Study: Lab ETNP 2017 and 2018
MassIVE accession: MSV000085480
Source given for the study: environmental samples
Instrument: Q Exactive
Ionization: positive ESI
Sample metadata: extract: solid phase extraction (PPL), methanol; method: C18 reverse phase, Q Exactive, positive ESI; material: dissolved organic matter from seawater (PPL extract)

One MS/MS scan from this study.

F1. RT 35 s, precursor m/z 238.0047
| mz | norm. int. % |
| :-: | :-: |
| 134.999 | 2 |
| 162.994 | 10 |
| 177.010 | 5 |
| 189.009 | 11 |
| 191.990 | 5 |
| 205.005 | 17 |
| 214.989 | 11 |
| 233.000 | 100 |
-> Unassigned.
